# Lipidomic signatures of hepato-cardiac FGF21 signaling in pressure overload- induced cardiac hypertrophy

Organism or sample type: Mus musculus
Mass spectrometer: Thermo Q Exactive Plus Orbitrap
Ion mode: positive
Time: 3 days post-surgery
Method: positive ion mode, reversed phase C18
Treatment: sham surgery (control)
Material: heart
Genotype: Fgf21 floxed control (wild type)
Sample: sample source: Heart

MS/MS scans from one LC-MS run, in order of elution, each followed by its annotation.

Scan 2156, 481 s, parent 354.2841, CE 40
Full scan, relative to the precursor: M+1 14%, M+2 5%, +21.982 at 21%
57.0707, 53 C4H9+ / 59.0500, 383 C3H7O+ / 87.0446, 115 C4H7O2+ / 88.1127, 50 / 103.0756, 999 C5H11O2+
ID: Likely formula C17H36O6 ([M+NH4]+, ion C17H40NO6+). (p = 0.94).
Structure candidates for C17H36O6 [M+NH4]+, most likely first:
CCCCOCCOCCOCOCCOCCOCCCC: 25%
something else: 75%

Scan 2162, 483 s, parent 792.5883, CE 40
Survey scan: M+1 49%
60.0816, 57 C3H10N+ / 71.0736, 37 / 86.0969, 310 C5H12N+ / 98.9845, 35 / 124.9998, 214 C2H6O4P+ / 184.0730, 999 C5H15NO4P+
ID: ether phosphatidylcholine; PC O-38:6; C46H82NO7P; [M+H]+. Only the total of carbons and double bonds is known.

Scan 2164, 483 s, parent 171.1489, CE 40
55.0551, 61 C4H7+ / 72.0451, 79 C3H6NO+ (C6H13N lost) / 72.0814, 84 C4H10N+ (C5H9NO lost) / 89.0714, 73 C3H9N2O+ (C6H10 lost) / 100.1124, 999 C6H14N+ (C3H5NO lost) / 128.1433, 42 C8H18N+ (HNCO lost) / 171.1489, 99 precursor
ID: Likely formula C9H18N2O ([M+H]+, ion C9H19N2O+). (p = 0.93).
Structure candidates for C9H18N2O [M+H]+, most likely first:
3-amino-N-cyclohexylpropanamide, NCCC(=O)NC1CCCCC1: 4%
1-Cyclohexyl-3-ethylurea, CCNC(=O)NC1CCCCC1: 4%
2-amino-N-cyclohexylpropanamide, CC(N)C(=O)NC1CCCCC1: 3%
something else: 89%

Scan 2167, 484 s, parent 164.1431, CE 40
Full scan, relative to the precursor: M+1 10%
106.0369, 38 / 119.0857, 15 C9H11+ (C2H7N lost) / 119.1280, 13 / 134.0960, 12 C9H12N+ (C2H6 lost) / 135.1041, 55 C9H13N+• / 144.0392, 10 / 149.1195, 76 C10H15N+• / 164.1431, 999 precursor
ID: Likely formula C11H17N ([M+H]+, ion C11H18N+). (p = 0.91)

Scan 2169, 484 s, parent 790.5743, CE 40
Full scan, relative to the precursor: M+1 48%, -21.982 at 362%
60.0816, 54 C3H10N+ / 71.0737, 38 / 86.0970, 299 C5H12N+ / 98.9845, 35 / 124.9998, 210 C2H6O4P+ / 184.0731, 999 C5H15NO4P+ / 649.5172, 37
ID: [M+H]+ of PC O-38:7, C46H80NO7P. (p = 0.95)

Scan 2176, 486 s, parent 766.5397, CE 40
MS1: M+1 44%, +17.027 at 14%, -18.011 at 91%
55.0551, 34 / 57.0708, 85 C4H9+ / 60.0817, 58 C3H10N+ / 67.0550, 109 C5H7+ / 69.0707, 32 / 71.0737, 40 / 71.0863, 63 C5H11+ / 79.0548, 89 C6H7+ / 81.0705, 91 C6H9+ / 85.1017, 33 / 86.0970, 290 C5H12N+ / 91.0547, 141 C7H7+ / 93.0703, 63 C7H9+ / 95.0860, 86 C7H11+ / 98.9846, 41 H4O4P+ / 105.0701, 62 C8H9+ / 109.1015, 35 / 117.0701, 48 C9H9+ / 119.0857, 38 / 124.9999, 190 C2H6O4P+ / 131.0854, 46 C10H11+ / 184.0731, 999 C5H15NO4P+ / 341.3041, 169 C21H41O3+ / 625.5184, 413
ID: Ion formula C43H77NO8P+; adduct and structure open. Class: Glycerophospholipids. (p = 0.98)

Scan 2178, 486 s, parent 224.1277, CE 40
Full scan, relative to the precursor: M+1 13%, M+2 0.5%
53.0396, 41 C4H5+ / 58.0660, 123 C3H8N+ / 60.0816, 67 C3H10N+ / 79.0549, 201 C6H7+ / 91.0547, 160 C7H7+ / 93.0704, 590 C7H9+ / 95.0494, 25 C6H7O+ / 103.0545, 21 / 119.0492, 71 C8H7O+ / 121.0649, 202 C8H9O+ / 165.0545, 310 C9H9O3+ (C3H9N lost) / 224.1278, 999 precursor
ID: Ion formula C12H18NO3+; adduct and structure open. (p = 1.00).
Structure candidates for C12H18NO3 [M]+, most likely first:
tyrosine betaine, C[N+](C)(C)C(Cc1ccc(O)cc1)C(=O)O: 10%
C[N+](C)(C)CC(OC(=O)O)c1ccccc1 (in silico): 5%
something else: 85%

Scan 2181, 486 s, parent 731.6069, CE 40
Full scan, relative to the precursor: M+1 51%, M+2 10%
60.0816, 61 C3H10N+ / 71.0735, 36 / 86.0970, 323 C5H12N+ / 98.9844, 43 H4O4P+ / 124.9998, 193 C2H6O4P+ / 184.0730, 999 C5H15NO4P+
ID: Fragments are those of a sphingomyelin. Mass fits SM 36:1;O2, C41H83N2O6P, as [M+H]+. Only the total of carbons and double bonds is known.

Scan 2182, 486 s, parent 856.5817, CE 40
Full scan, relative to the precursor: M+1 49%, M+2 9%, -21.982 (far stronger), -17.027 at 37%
60.0164, 61 / 65.9652, 68 / 67.0550, 129 C5H7+ / 71.0738, 215 / 71.0862, 92 C5H11+ / 79.0549, 120 C6H7+ / 81.0704, 134 C6H9+ / 86.0970, 999 C5H12N+ / 91.0546, 269 C7H7+ / 93.0702, 108 C7H9+ / 95.0861, 140 C7H11+ / 119.0856, 82 C9H11+ / 146.9814, 608 C2H5NaO4P+ / 184.0732, 292 / 222.0144, 174 C4H10NNaO6P+ / 306.8132, 70 / 673.5146, 937 / 783.3139, 85 / 797.5060, 754 / 856.5769, 446 precursor
ID: Likely formula C48H84NO8P ([M+Na]+, ion C48H84NNaO8P+). Class: Glycerophospholipids. (p = 0.90)

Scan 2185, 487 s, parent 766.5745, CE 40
55.0551, 42 C4H7+ / 57.0708, 110 C4H9+ / 60.0816, 53 C3H10N+ / 67.0550, 132 C5H7+ / 71.0736, 38 / 71.0863, 62 C5H11+ / 79.0548, 99 C6H7+ / 81.0705, 99 C6H9+ / 85.1018, 32 / 86.0970, 274 C5H12N+ / 91.0547, 160 C7H7+ / 93.0703, 67 C7H9+ / 95.0860, 105 C7H11+ / 98.9845, 44 H4O4P+ / 105.0703, 71 C8H9+ / 109.1013, 33 / 117.0700, 47 C9H9+ / 119.0856, 55 C9H11+ / 124.9998, 189 C2H6O4P+ / 131.0855, 58 C10H11+ / 184.0731, 999 C5H15NO4P+ / 341.3041, 216 C21H41O3+ / 625.5183, 518
ID: Ion formula C44H81NO7P+; adduct and structure open. Class: Glycerophospholipids. (p = 0.99)

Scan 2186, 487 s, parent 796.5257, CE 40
60.0816, 57 C3H10N+ / 71.0737, 40 / 86.0970, 283 C5H12N+ / 98.9845, 38 / 124.9999, 204 / 184.0731, 999
ID: Ion formula C45H76NNaO7P+; adduct and structure open. Class: Glycerophospholipids. This ion alone may not settle the call. (p = 0.92)

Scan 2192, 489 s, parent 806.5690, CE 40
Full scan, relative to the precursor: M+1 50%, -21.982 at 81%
60.0816, 61 C3H10N+ / 71.0736, 43 / 86.0969, 319 C5H12N+ / 98.9845, 48 H4O4P+ / 124.9998, 222 C2H6O4P+ / 184.0730, 999 C5H15NO4P+
ID: Lipid: PC 38:6 (C46H80NO8P, [M+H]+). Sum composition; the individual chains are not resolved.

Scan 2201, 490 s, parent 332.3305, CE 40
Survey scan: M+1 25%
58.0660, 213 C3H8N+ / 91.0547, 561 C7H7+ / 117.0699, 46 C9H9+ / 119.0856, 782 C9H11+ / 212.2367, 65 C14H30N+ / 240.2681, 130 C16H34N+ (C7H8 lost) / 332.3302, 999 precursor
ID: Tentative composition C23H42N+. (p = 0.79).
Structure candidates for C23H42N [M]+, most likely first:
dodecyl-[(4-ethylphenyl)methyl]-dimethylazanium, CCCCCCCCCCCC[N+](C)(C)Cc1ccc(CC)cc1: 27%
Benzyl-dimethyl-tetradecylammonium, CCCCCCCCCCCCCC[N+](C)(C)Cc1ccccc1: 8%
dodecyl-dimethyl-(1-phenylpropan-2-yl)azanium, CCCCCCCCCCCC[N+](C)(C)C(C)Cc1ccccc1: 6%
something else: 59%

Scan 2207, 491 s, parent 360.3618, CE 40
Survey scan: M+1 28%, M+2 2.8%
58.0660, 267 C3H8N+ / 91.0547, 622 C7H7+ / 117.0701, 47 C9H9+ / 119.0857, 771 C9H11+ / 240.2680, 71 C16H34N+ / 268.2992, 135 C18H38N+ (C7H8 lost) / 360.3618, 999 precursor
ID: Likely formula C25H46N ([M]+, ion C25H46N+). Class: Benzene and substituted derivatives. (p = 0.97).
Structure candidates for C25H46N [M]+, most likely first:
(4-ethylphenyl)methyl-dimethyl-tetradecylazanium, CCCCCCCCCCCCCC[N+](C)(C)Cc1ccc(CC)cc1: 49%
Cetalkonium, CCCCCCCCCCCCCCCC[N+](C)(C)Cc1ccccc1: 13%
something else: 38%

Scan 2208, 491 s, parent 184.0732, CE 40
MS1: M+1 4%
60.0815, 159 C3H10N+ / 72.0815, 293 C4H10N+ / 86.0970, 832 C5H12N+ (H3PO4 lost) / 96.0812, 341 / 98.0968, 398 / 98.9845, 210 H4O4P+ (C5H11N lost) / 104.1072, 77 C5H14NO+ (HPO3 lost) / 113.1074, 252 / 123.1536, 75 / 124.1115, 70 / 124.9999, 644 C2H6O4P+ (C3H9N lost) / 139.1228, 304 / 184.0731, 999 precursor
ID: Ion formula C5H15NO4P+; adduct and structure open. Class: Organonitrogen compounds. Possibly formed in the source. (p = 1.00)

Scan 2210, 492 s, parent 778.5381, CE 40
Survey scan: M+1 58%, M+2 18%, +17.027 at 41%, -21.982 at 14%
55.0551, 182 C4H7+ / 57.0342, 54 C3H5O+ / 57.0707, 215 C4H9+ / 67.0550, 272 C5H7+ / 69.0706, 203 C5H9+ / 71.0863, 175 C5H11+ / 79.0548, 209 C6H7+ / 81.0706, 172 C6H9+ / 83.0861, 175 C6H11+ / 85.1015, 73 C6H13+ / 86.0970, 46 C5H12N+ / 91.0548, 310 C7H7+ / 93.0704, 71 C7H9+ / 95.0860, 204 C7H11+ / 97.1019, 146 C7H13+ / 98.1051, 49 / 105.0703, 131 C8H9+ / 107.0860, 84 C8H11+ / 117.0701, 52 C9H9+ / 124.9998, 82 C2H6O4P+ / 131.0857, 104 C10H11+ / 133.1008, 71 C10H13+ / 184.0731, 229 C5H15NO4P+ / 194.0305, 46 / 194.1644, 42 / 194.9134, 44 / 584.0587, 51 / 637.5228, 999 C42H69O4+
ID: Ion formula C44H77NO8P+; adduct and structure open. Class: Glycerophospholipids. (p = 1.00)

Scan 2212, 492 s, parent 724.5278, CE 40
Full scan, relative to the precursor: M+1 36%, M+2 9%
55.0550, 109 C4H7+ / 57.0342, 61 C3H5O+ / 67.0549, 374 C5H7+ / 69.0706, 84 C5H9+ / 79.0548, 314 C6H7+ / 81.0705, 261 C6H9+ / 91.0547, 351 C7H7+ / 93.0702, 223 C7H9+ / 95.0859, 209 C7H11+ / 97.0653, 51 C6H9O+ / 105.0704, 177 C8H9+ / 107.0857, 101 C8H11+ / 109.1012, 69 C8H13+ / 117.0699, 80 C9H9+ / 119.0854, 193 C9H11+ / 121.1014, 86 C9H13+ / 129.0546, 51 C6H9O3+ / 131.0853, 93 C10H11+ / 133.1013, 58 C10H13+ / 135.1165, 61 C10H15+ / 145.1006, 58 C11H13+ / 157.1003, 58 / 203.1796, 74 C15H23+ / 266.2842, 185 C18H36N+ / 269.2255, 78 / 279.2671, 70 / 361.2728, 999 C23H37O3+ / 364.2611, 431 C18H39NO4P+
ID: Ion formula C41H75NO7P+; adduct and structure open. Class: Glycerophospholipids. (p = 1.00)

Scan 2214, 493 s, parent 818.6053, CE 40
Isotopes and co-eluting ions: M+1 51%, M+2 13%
60.0816, 52 C3H10N+ / 71.0736, 39 / 86.0970, 295 C5H12N+ / 98.9845, 37 / 124.9998, 191 C2H6O4P+ / 184.0730, 999 C5H15NO4P+
ID: Level 3: PC O-40:7 | C48H84NO7P | [M+H]+. Sum composition; the individual chains are not resolved.

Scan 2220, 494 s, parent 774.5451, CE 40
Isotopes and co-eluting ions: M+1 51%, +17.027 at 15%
55.0551, 56 C4H7+ / 60.0816, 75 C3H10N+ / 67.0550, 243 C5H7+ / 69.0706, 45 C5H9+ / 71.0737, 50 / 79.0548, 239 C6H7+ / 81.0704, 148 C6H9+ / 86.0969, 303 C5H12N+ / 87.1001, 64 / 91.0547, 258 C7H7+ / 93.0703, 153 C7H9+ / 95.0859, 112 C7H11+ / 98.9845, 54 H4O4P+ / 105.0701, 115 C8H9+ / 107.0857, 55 C8H11+ / 117.0700, 66 C9H9+ / 119.0857, 85 C9H11+ / 121.1012, 40 C9H13+ / 124.9998, 250 C2H6O4P+ / 129.0698, 42 C10H9+ / 131.0854, 71 C10H11+ / 133.1011, 41 C10H13+ / 184.0730, 999 C5H15NO4P+ / 185.0765, 250 / 186.0773, 96 / 292.2992, 51 C20H38N+ / 385.2727, 930 / 390.2758, 271 C20H41NO4P+
ID: Ion formula C45H77NO7P+; adduct and structure open. Class: Glycerophospholipids. (p = 0.99)

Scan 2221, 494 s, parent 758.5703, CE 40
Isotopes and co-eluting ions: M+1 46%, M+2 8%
60.0816, 49 C3H10N+ / 71.0737, 31 / 86.0969, 281 C5H12N+ / 98.9846, 33 / 124.9998, 192 C2H6O4P+ / 184.0730, 999 C5H15NO4P+
ID: phosphatidylcholine; PC 34:2; C42H80NO8P; [M+H]+. Sum composition; the individual chains are not resolved.

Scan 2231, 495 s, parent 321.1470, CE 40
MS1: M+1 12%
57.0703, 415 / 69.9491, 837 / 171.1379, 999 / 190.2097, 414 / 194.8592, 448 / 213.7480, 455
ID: No annotation.

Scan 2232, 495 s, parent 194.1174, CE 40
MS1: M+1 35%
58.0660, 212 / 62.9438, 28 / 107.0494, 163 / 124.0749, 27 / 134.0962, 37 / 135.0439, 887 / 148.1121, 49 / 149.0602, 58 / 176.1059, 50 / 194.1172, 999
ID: Unknown.
